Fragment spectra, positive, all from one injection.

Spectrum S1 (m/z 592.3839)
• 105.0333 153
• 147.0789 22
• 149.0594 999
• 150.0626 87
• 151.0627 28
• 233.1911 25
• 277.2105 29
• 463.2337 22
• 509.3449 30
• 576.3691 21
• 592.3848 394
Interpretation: Likely formula C33H50O8 ([M+NH4]+, ion C33H54NO8+). Likely class: Benzene and substituted derivatives. Estimated probability 0.98. Elutes at 8.1 min.
Structure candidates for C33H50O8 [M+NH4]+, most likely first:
0.16 CCCCCCCCc1ccc(OCCOCCOCCOCCOCCOCCOC(=O)c2ccccc2)cc1
0.15 CC(C)(C)CC(C)(C)c1ccc(OCCOCCOCCOCCOCCOCCOC(=O)c2ccccc2)cc1 (in silico)
0.69 something else
Peak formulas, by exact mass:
105.0333 C7H5O+
149.0594 C9H9O2+
592.3848 C33H54NO8+ (precursor)

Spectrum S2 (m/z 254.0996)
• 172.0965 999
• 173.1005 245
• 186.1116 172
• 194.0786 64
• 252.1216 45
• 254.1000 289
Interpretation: Likely formula C10H17NO5 ([M+Na]+, ion C10H17NNaO5+). Likely class: Carboxylic acids and derivatives. Estimated probability 0.91. Elutes at 10.3 min.
Structure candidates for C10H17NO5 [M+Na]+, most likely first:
0.42 2-[acetyl(2-acetyloxyethyl)amino]ethyl acetate, CC(=O)OCCN(CCOC(C)=O)C(C)=O
0.04 (2-acetamido-3-acetyloxybutyl) acetate, CC(=O)NC(COC(C)=O)C(C)OC(C)=O
0.03 CC(=O)OCC(COC(C)=O)N(C)C(C)=O (in silico)
0.51 something else
Peak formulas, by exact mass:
172.0965 C8H14NO3+
186.1116 C9H16NO3+
194.0786 C8H13NNaO3+
254.1000 C10H17NNaO5+ (precursor)

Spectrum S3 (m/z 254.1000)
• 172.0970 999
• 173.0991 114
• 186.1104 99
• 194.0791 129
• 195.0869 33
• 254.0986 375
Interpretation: Likely formula C10H17NO5 ([M+Na]+, ion C10H17NNaO5+). Estimated probability 0.91. Elutes at 10.8 min.
Structure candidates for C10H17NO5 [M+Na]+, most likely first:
0.42 2-[acetyl(2-acetyloxyethyl)amino]ethyl acetate, CC(=O)OCCN(CCOC(C)=O)C(C)=O
0.04 (2-acetamido-3-acetyloxybutyl) acetate, CC(=O)NC(COC(C)=O)C(C)OC(C)=O
0.03 CC(=O)OCC(COC(C)=O)N(C)C(C)=O (in silico)
0.51 something else
Peak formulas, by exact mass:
172.0970 C8H14NO3+
194.0791 C8H13NNaO3+
254.0986 C10H17NNaO5+ (precursor)

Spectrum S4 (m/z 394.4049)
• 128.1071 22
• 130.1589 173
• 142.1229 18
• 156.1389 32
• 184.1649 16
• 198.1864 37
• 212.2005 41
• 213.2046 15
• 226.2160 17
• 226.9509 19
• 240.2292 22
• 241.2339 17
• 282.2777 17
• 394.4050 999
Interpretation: Likely formula C26H51NO ([M+H]+, ion C26H52NO+). Likely class: Fatty Acyls. Estimated probability 0.90. Elutes at 11.5 min.
Structure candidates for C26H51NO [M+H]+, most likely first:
0.48 N-octyloctadec-9-enamide, CCCCCCCCC=CCCCCCCCC(=O)NCCCCCCCC
0.17 N,N-dibutyloctadec-9-enamide, CCCCCCCCC=CCCCCCCCC(=O)N(CCCC)CCCC
0.35 something else
Peak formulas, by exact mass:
128.1071 C7H14NO+
130.1589 C8H20N+
142.1229 C8H16NO+
156.1389 C9H18NO+
198.1864 C12H24NO+
212.2005 C13H26NO+
226.2160 C14H28NO+
282.2777 C18H36NO+
394.4050 C26H52NO+ (precursor)

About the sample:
Organism: Cyanobacteria
MS platform: maXis
Project: Cyanobacteria Plate 32 33 34
